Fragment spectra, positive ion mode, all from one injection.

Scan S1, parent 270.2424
57.0704  29 C4H9+
71.0858  10 C5H11+ (loss of C11H21NO2)
80.9481  64
82.9451  49
85.0285  100 C4H5O2+ (loss of C12H27N)
87.0441  11 C4H7O2+ (loss of C12H25N)
89.0596  14
102.0549  70 C4H8NO2+ (loss of C12H24)
131.0704  11
133.0860  10
Interpretation: Ion formula C16H32NO2+; adduct and structure open. Elutes at 4.9 min.

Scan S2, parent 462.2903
87.0441  46 C4H7O2+
89.0597  100 C4H9O2+
90.0630  27
91.0637  12
113.0595  5 C6H9O2+
131.0703  7 C6H11O3+
133.0858  43
134.0892  17
135.0903  11
177.1121  7 C8H17O4+
Interpretation: Likely formula C19H40O11 ([M+NH4]+, ion C19H44NO11+). Elutes at 1.9 min.
Ranked candidates for C19H40O11 [M+NH4]+: COC(O)COCCOCCOCCOCCOCCOCCOCCOCCO: 41% | OCCOCCOCCOCCOCCOCCOCCOCCOCCOCO: 14% | none of these: 45%

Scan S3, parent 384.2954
59.0496  16 C3H7O+
80.9479  9
87.0440  10 C4H7O2+
103.0753  100 C5H11O2+
119.0700  3
163.1331  6 C8H19O3+
175.1335  5 C9H19O3+
Interpretation: Likely formula C18H38O7 ([M+NH4]+, ion C18H42NO7+). Class: Organooxygen compounds. Elutes at 4.1 min.
Ranked candidates for C18H38O7 [M+NH4]+: CCCCOCCOCCOCOCOCCOCCOCCCC (in silico): 21% | none of these: 79%

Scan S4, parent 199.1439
55.9348  3
88.9685  3
100.0757  100 C5H10NO+ (loss of C5H9NO)
114.9714  3
128.9507  19
135.9453  6
146.9613  12
153.9560  4
158.9613  7
Interpretation: Ion formula C10H19N2O2+; adduct and structure open. Elutes at 0.5 min.

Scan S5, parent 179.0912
59.0496  65 C3H7O+ (loss of C4H8O4)
73.0286  53 C3H5O2+ (loss of C4H10O3)
85.0284  4 C4H5O2+ (loss of C3H10O3)
87.0440  12 C4H7O2+ (loss of C3H8O3)
89.0597  15 C4H9O2+ (loss of C3H6O3)
117.0546  100 C5H9O3+ (loss of C2H6O2)
127.0385  3
155.9745  5
Interpretation: Likely formula C7H14O5 ([M+H]+, ion C7H15O5+). Elutes at 0.7 min.
Ranked candidates for C7H14O5 [M+H]+: 2-(2-hydroxyethoxy)ethyl 2-methoxyacetate, COCC(=O)OCCOCCO: 7% | methyl 2-[2-(2-hydroxyethoxy)ethoxy]acetate, COC(=O)COCCOCCO: 6% | none of these: 87%

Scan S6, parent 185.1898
55.0547  54 C4H7+ (loss of C8H18O)
57.0703  14 C4H9+ (loss of C8H16O)
69.0702  100 C5H9+ (loss of C7H16O)
83.0856  54 C6H11+ (loss of C6H14O)
84.9597  58
97.1011  62 C7H13+ (loss of C5H12O)
102.9702  14
111.1167  20 C8H15+ (loss of C4H10O)
116.9717  16
117.9797  34
Interpretation: Ion formula C12H25O+; adduct and structure open. Elutes at 3.3 min.

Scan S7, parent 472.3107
58.0655  5 C3H8N+
84.0807  11 C5H10N+
86.0965  10 C5H12N+
89.0598  14 C4H9O2+
146.1175  23 C7H16NO2+
190.1438  15 C9H20NO3+
234.1699  28 C11H24NO4+
278.1954  19 C13H28NO5+ (loss of C8H18O5)
322.2221  14 C15H32NO6+ (loss of C6H14O4)
472.3117  100 precursor
Interpretation: Likely formula C21H45NO10 ([M+H]+, ion C21H46NO10+). Class: Organooxygen compounds. Elutes at 1.6 min.
Ranked candidates for C21H45NO10 [M+H]+: CN(CCOCCOCCO)CCOCCOCCOCCOCCOCCOCCO: 8% | CN(CCOCCOCCOCCO)CCOCCOCCOCCOCCOCCO: 7% | CN(CCOCCOCCOCCOCCO)CCOCCOCCOCCOCCO: 7% | none of these: 78%

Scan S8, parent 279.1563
80.9479  8
87.0443  3 C4H7O2+ (loss of C10H17NaO2)
89.0596  4
103.0387  3 C4H7O3+ (loss of C10H17NaO)
123.0419  22 C5H8NaO2+ (loss of C9H16O2)
149.0232  18
165.0886  23 C8H14NaO2+ (loss of C6H10O2)
179.1031  3
232.8773  4
279.1562  100 precursor
Interpretation: Likely formula C14H24O4 ([M+Na]+, ion C14H24NaO4+). Elutes at 3.2 min.

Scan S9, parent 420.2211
71.0855  5 C5H11+
87.0441  60 C4H7O2+
89.0596  37 C4H9O2+
131.0705  6 C6H11O3+
133.0857  18
138.0551  7 C7H8NO2+
158.0516  4
232.9287  6
402.2126  64 C19H32NO8+ (loss of H2O)
420.2232  100 precursor
Interpretation: Formula only (level 4): C19H33NO9, [M+H]+. Elutes at 1.6 min.

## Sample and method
Source given for the study: environmental samples
Mass spectrometer: Q Exactive
Preparation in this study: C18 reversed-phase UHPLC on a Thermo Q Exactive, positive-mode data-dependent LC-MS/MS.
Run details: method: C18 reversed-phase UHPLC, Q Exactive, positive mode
Study: EMP 500 Metabolomics
Repository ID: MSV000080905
